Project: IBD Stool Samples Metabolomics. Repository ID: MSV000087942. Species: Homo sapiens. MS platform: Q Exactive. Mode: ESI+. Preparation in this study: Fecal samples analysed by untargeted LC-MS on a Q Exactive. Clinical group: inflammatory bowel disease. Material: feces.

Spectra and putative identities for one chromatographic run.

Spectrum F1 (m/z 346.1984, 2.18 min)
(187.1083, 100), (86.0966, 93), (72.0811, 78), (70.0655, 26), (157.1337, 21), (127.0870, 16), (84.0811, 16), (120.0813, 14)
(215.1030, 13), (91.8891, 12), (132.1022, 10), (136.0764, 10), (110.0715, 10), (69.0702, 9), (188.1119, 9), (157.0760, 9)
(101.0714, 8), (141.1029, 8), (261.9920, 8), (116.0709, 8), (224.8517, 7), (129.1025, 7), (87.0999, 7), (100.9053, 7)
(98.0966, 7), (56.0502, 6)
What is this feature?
Likely formula C15H27N3O6 ([M+H]+, ion C15H28N3O6+). Class: Polypeptides. (p = 0.90).
Structure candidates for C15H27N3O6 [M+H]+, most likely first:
0.09 Val-Asp-Ile, CCC(C)C(NC(=O)C(CC(=O)O)NC(=O)C(N)C(C)C)C(=O)O
0.07 Val-Asp-Leu, CC(C)CC(NC(=O)C(CC(=O)O)NC(=O)C(N)C(C)C)C(=O)O
0.84 something else
Assigned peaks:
215.1030: C9H15N2O4+
187.1083: C8H15N2O3+
157.1337: C8H17N2O+
157.0760: C10H9N2+
141.1029: C7H13N2O+
136.0764: C8H10NO+
132.1022: C6H14NO2+
129.1025: C6H13N2O+
127.0870: C6H11N2O+
120.0813: C8H10N+
116.0709: C5H10NO2+
110.0715: C5H8N3+
101.0714: C4H9N2O+
98.0966: C6H12N+
86.0966: C5H12N+
84.0811: C5H10N+
72.0811: C4H10N+
70.0655: C4H8N+
69.0702: C5H9+
56.0502: C3H6N+

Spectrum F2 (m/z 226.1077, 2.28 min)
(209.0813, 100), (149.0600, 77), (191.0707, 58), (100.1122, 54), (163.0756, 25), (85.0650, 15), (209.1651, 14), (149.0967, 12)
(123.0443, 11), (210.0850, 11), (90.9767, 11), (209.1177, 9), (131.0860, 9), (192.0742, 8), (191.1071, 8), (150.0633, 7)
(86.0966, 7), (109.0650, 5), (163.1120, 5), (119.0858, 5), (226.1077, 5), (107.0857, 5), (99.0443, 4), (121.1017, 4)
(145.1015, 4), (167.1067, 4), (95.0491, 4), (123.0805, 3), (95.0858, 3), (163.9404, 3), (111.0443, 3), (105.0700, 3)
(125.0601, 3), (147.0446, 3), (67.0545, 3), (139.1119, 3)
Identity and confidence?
The ion is C11H16NO4+. (p = 1.00).
Assigned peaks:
226.1077: C11H16NO4+ precursor
209.0813: C11H13O4+ (loss of NH3)
191.0707: C11H11O3+ (loss of H2O + NH3)
163.0756: C10H11O2+ (loss of CH5NO2)
149.0967: C10H13O+ (loss of CH3NO3)
149.0600: C9H9O2+ (loss of C2H7NO2)
131.0860: C10H11+ (loss of CH5NO4)
123.0443: C7H7O2+
121.1017: C9H13+
119.0858: C9H11+
109.0650: C7H9O+
107.0857: C8H11+
99.0443: C5H7O2+
85.0650: C5H9O+

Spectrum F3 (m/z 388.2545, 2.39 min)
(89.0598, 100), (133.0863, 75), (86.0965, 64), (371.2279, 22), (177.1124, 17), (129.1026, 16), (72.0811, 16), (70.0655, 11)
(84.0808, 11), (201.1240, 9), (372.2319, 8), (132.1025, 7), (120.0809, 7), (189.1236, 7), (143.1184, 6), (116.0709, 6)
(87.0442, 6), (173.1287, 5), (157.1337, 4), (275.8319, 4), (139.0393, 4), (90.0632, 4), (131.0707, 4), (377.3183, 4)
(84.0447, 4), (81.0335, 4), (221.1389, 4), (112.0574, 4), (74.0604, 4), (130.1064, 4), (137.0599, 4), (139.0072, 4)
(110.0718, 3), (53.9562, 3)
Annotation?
The ion is C16H38NO9+. Class: Organooxygen compounds. (p = 0.99).
Assigned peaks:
371.2279: C16H35O9+ (loss of NH3)
177.1124: C8H17O4+
139.0393: C7H7O3+
133.0863: C6H13O3+
131.0707: C6H11O3+
89.0598: C4H9O2+
87.0442: C4H7O2+

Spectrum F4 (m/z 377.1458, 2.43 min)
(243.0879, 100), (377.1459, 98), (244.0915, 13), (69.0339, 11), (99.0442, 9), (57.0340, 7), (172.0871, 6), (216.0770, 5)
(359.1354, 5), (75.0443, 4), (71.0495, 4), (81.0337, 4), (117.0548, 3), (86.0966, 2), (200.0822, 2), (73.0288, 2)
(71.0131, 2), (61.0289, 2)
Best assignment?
Level 2: Riboflavin | C17H20N4O6 | [M+H]+ | OC(Cn1c2nc(=O)[nH]c(=O)c-2nc2cc(C)c(C)cc21)C(O)C(O)CO. Class: Pteridines and derivatives.
Assigned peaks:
377.1459: C17H21N4O6+ precursor
359.1354: C17H19N4O5+ (loss of H2O)
243.0879: C12H11N4O2+ (piece *n1c2nc(=O)[nH]c(=O)c-2nc2cc(C)c(C)cc21)
216.0770: C11H10N3O2+
200.0822: C11H10N3O+
172.0871: C10H10N3+
117.0548: C5H9O3+
99.0442: C5H7O2+
81.0337: C5H5O+
75.0443: C3H7O2+
73.0288: C3H5O2+
71.0495: C4H7O+
71.0131: C3H3O2+
69.0339: C4H5O+
61.0289: C2H5O2+
57.0340: C3H5O+

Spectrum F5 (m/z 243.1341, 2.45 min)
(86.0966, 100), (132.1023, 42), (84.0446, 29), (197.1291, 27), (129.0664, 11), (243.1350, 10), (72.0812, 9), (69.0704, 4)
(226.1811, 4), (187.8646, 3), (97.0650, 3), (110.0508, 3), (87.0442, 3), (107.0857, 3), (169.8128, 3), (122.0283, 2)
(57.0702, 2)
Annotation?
The ion is C11H19N2O4+. (p = 1.00).
Assigned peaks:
243.1350: C11H19N2O4+ precursor
197.1291: C10H17N2O2+ (loss of CH2O2)
132.1023: C6H14NO2+
129.0664: C5H9N2O2+
86.0966: C5H12N+
84.0446: C4H6NO+
72.0812: C4H10N+
69.0704: C5H9+

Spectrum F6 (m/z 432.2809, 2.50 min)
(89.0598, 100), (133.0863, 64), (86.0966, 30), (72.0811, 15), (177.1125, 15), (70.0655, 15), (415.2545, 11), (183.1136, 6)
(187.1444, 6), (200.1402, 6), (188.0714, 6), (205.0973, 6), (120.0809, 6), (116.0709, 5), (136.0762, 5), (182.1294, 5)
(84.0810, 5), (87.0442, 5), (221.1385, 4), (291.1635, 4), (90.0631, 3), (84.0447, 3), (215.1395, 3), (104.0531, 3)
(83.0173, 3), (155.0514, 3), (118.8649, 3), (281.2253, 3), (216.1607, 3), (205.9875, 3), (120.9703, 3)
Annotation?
The ion is C18H42NO10+. (p = 1.00).
Assigned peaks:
415.2545: C18H39O10+ (loss of NH3)
221.1385: C10H21O5+
188.0714: C11H10NO2+
177.1125: C8H17O4+
133.0863: C6H13O3+
89.0598: C4H9O2+
87.0442: C4H7O2+

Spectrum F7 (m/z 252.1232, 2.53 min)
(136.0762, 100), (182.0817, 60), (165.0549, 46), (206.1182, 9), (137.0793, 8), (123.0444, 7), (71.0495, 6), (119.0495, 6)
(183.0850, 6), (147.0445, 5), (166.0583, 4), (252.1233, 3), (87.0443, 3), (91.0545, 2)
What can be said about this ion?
Putatively Tyr-C4:0 (C13H17NO4, [M+H]+): CCCC(=O)NC(Cc1ccc(O)cc1)C(=O)O.
Assigned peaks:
252.1233: C13H18NO4+ precursor
206.1182: C12H16NO2+ (loss of CH2O2)
182.0817: C9H12NO3+ (piece *NC(Cc1ccc(O)cc1)C(=O)O)
165.0549: C9H9O3+ (piece *C(Cc1ccc(O)cc1)C(=O)O)
147.0445: C9H7O2+
136.0762: C8H10NO+ tyrosine immonium
123.0444: C7H7O2+
119.0495: C8H7O+
91.0545: C7H7+ benzyl/tropylium
87.0443: C4H7O2+
71.0495: C4H7O+ (piece *C(=O)CCC)

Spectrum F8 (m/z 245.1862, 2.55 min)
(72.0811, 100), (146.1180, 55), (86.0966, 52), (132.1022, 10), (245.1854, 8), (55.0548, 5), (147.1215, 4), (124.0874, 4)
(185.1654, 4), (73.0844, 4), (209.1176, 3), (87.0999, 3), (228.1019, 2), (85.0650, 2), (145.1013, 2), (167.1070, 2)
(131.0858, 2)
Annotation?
Likely formula C12H24N2O3 ([M+H]+, ion C12H25N2O3+). Class: Carboxylic acids and derivatives. (p = 0.99).
Assigned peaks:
245.1854: C12H25N2O3+ precursor
146.1180: C7H16NO2+ (loss of C5H9NO)
132.1022: C6H14NO2+
86.0966: C5H12N+
72.0811: C4H10N+
55.0548: C4H7+
